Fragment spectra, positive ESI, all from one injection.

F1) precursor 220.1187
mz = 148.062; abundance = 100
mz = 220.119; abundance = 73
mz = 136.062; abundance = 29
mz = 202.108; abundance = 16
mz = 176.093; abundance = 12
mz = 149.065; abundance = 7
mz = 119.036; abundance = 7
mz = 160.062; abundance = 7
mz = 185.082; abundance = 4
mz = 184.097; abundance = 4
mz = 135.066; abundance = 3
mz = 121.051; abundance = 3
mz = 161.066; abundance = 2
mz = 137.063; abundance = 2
Composition C10H14N5O+; not identified further. (p = 1.00). Retention time: 14 s.
Peaks:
m/z 220.119 C10H14N5O+ precursor
m/z 202.108 C10H12N5+
m/z 185.082 C10H9N4+
m/z 176.093 C8H10N5+
m/z 160.062 C7H6N5+
m/z 148.062 C6H6N5+
m/z 136.062 C5H6N5+
m/z 119.036 C5H3N4+

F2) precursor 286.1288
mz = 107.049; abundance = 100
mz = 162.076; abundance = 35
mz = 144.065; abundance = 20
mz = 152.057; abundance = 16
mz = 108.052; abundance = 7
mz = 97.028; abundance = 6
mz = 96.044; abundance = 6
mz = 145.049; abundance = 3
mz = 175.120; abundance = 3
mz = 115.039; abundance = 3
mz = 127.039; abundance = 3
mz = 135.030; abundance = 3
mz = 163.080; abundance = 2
Likely formula C13H19NO6 ([M+H]+, ion C13H20NO6+). Class: Phenols. (p = 0.98). Retention time: 20 s.
Peaks:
m/z 162.076 C6H12NO4+
m/z 144.065 C6H10NO3+
m/z 107.049 C7H7O+
m/z 97.028 C5H5O2+
m/z 96.044 C5H6NO+

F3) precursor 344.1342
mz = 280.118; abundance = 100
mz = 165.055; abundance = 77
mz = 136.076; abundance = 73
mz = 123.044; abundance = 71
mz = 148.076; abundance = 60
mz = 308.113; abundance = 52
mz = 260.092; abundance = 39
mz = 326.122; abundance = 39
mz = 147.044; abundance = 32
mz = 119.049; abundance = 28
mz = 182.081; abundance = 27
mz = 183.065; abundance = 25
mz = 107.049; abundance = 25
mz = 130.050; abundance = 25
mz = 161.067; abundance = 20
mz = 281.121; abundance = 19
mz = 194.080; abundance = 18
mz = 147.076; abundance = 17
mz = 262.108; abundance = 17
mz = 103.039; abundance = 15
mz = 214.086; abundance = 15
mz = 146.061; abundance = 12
Composition C15H22NO8+; not identified further. (p = 1.00). Retention time: 24 s.
Peaks:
m/z 308.113 C15H18NO6+
m/z 280.118 C14H18NO5+
m/z 262.108 C14H16NO4+
m/z 260.092 C14H14NO4+
m/z 214.086 C13H12NO2+
m/z 194.080 C10H12NO3+
m/z 183.065 C9H11O4+
m/z 182.081 C9H12NO3+
m/z 165.055 C9H9O3+
m/z 148.076 C9H10NO+
m/z 147.044 C9H7O2+
m/z 146.061 C9H8NO+
m/z 136.076 C8H10NO+
m/z 130.050 C5H8NO3+
m/z 123.044 C7H7O2+
m/z 119.049 C8H7O+
m/z 107.049 C7H7O+
m/z 103.039 C4H7O3+

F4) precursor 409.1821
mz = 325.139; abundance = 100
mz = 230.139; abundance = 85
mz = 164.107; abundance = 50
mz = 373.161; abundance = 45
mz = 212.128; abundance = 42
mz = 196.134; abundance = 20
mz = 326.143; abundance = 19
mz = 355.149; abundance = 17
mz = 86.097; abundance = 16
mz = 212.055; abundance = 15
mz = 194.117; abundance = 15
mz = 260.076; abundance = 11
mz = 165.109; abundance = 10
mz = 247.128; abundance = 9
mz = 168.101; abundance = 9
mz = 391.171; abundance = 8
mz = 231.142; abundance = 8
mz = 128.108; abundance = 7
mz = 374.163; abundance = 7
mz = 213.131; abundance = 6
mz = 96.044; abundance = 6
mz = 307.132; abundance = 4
Likely formula C16H28N2O10 ([M+H]+, ion C16H29N2O10+). Class: Carboxylic acids and derivatives. (p = 0.95). Retention time: 25 s.
Candidates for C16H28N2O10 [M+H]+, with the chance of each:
N-(1-deoxyfructos-1-yl)-isoleucyl-aspartate, CCC(C)C(NCC1(O)OCC(O)C(O)C1O)C(=O)NC(CC(=O)O)C(=O)O 24%
CC(C)CC(NCC(=O)C(O)C(O)C(O)CO)C(=O)NC(CC(=O)O)C(=O)O (in silico) 4%
none of these 72%
Peaks:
m/z 391.171 C16H27N2O9+
m/z 373.161 C16H25N2O8+
m/z 355.149 C16H23N2O7+
m/z 325.139 C15H21N2O6+
m/z 260.076 C10H14NO7+
m/z 247.128 C10H19N2O5+
m/z 230.139 C11H20NO4+
m/z 212.128 C11H18NO3+
m/z 212.055 C9H10NO5+
m/z 194.117 C11H16NO2+
m/z 168.101 C9H14NO2+
m/z 164.107 C10H14NO+
m/z 96.044 C5H6NO+
m/z 86.097 C5H12N+

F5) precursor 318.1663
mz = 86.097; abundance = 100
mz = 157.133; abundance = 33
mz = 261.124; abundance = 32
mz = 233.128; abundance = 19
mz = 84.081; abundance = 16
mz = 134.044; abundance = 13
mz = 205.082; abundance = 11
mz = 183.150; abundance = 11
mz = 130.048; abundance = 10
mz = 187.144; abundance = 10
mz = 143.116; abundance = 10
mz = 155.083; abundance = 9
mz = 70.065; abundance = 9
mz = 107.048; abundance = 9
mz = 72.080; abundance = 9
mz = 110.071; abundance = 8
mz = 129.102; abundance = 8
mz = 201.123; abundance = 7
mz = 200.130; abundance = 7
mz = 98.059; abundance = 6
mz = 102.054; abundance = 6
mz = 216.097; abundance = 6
Likely formula C13H23N3O6 ([M+H]+, ion C13H24N3O6+). (p = 0.94). Retention time: 32 s.
Peaks:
m/z 216.097 C8H14N3O4+
m/z 205.082 C7H13N2O5+
m/z 201.123 C9H17N2O3+
m/z 187.144 C9H19N2O2+
m/z 157.133 C8H17N2O+
m/z 134.044 C4H8NO4+
m/z 129.102 C6H13N2O+
m/z 110.071 C5H8N3+
m/z 107.048 C7H7O+
m/z 102.054 C4H8NO2+
m/z 98.059 C5H8NO+
m/z 86.097 C5H12N+
m/z 84.081 C5H10N+
m/z 72.080 C4H10N+
m/z 70.065 C4H8N+

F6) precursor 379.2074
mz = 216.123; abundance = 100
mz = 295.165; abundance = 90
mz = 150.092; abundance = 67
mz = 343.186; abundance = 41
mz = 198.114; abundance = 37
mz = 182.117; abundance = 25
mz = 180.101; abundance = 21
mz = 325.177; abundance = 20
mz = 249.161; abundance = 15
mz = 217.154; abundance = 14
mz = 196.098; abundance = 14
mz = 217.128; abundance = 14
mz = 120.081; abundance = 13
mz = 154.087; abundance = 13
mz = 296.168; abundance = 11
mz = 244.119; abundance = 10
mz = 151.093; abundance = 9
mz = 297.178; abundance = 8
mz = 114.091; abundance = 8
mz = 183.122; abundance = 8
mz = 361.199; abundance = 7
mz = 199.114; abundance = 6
Likely formula C16H30N2O8 ([M+H]+, ion C16H31N2O8+). Class: Carboxylic acids and derivatives. (p = 0.97). Retention time: 40 s.
Candidates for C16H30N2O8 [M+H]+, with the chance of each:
CC(C)C(NC(=O)C(NCC(=O)C(O)C(O)C(O)CO)C(C)C)C(=O)O (in silico) 10%
CC(C)C(NC(=O)C(NCC1(O)OCC(O)C(O)C1O)C(C)C)C(=O)O (in silico) 4%
none of these 86%
Peaks:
m/z 343.186 C16H27N2O6+
m/z 295.165 C15H23N2O4+
m/z 249.161 C14H21N2O2+
m/z 217.154 C10H21N2O3+
m/z 216.123 C10H18NO4+
m/z 182.117 C10H16NO2+
m/z 154.087 C8H12NO2+
m/z 150.092 C9H12NO+
m/z 120.081 C8H10N+
m/z 114.091 C6H12NO+

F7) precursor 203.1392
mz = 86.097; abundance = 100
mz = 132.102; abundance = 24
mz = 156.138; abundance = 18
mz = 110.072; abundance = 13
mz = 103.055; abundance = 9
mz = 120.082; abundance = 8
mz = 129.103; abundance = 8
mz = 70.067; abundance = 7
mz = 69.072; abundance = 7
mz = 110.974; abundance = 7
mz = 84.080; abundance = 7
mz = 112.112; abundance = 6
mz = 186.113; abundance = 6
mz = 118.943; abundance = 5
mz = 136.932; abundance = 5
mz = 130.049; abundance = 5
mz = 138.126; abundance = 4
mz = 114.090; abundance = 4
Likely formula C9H18N2O3 ([M+H]+, ion C9H19N2O3+). Class: Carboxylic acids and derivatives. (p = 0.91). Retention time: 47 s.
Candidates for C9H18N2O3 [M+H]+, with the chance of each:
Ala-Leu, CC(C)CC(NC(=O)C(C)N)C(=O)O 49%
Ala-Ile, CCC(C)C(NC(=O)C(C)N)C(=O)O 10%
none of these 41%
Peaks:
m/z 186.113 C9H16NO3+
m/z 132.102 C6H14NO2+
m/z 130.049 C5H8NO3+
m/z 129.103 C6H13N2O+
m/z 114.090 C6H12NO+
m/z 112.112 C7H14N+
m/z 103.055 C8H7+
m/z 86.097 C5H12N+
m/z 84.080 C5H10N+

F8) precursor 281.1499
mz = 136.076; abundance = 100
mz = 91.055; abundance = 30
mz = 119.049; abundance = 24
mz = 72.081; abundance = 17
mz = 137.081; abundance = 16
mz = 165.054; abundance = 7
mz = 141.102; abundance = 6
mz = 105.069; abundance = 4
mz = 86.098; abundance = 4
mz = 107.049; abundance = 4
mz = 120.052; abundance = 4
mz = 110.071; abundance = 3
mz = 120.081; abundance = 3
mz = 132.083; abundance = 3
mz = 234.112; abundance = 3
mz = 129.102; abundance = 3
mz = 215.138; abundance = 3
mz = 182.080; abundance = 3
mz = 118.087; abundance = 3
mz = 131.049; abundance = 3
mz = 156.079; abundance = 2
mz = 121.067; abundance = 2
Composition C14H21N2O4+; not identified further. Class: Carboxylic acids and derivatives. (p = 1.00). Retention time: 52 s.
Peaks:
m/z 141.102 C7H13N2O+
m/z 136.076 C8H10NO+
m/z 119.049 C8H7O+
m/z 105.069 C8H9+
m/z 91.055 C7H7+
m/z 72.081 C4H10N+

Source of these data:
Source given for the study: food metagenome
Instrument: maXis
Study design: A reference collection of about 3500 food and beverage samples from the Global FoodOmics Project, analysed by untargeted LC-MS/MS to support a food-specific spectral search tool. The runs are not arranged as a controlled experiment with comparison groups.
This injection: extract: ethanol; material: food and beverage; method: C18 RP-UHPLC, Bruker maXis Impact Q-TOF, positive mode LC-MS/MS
Title: Global Foodomics dataset 3500
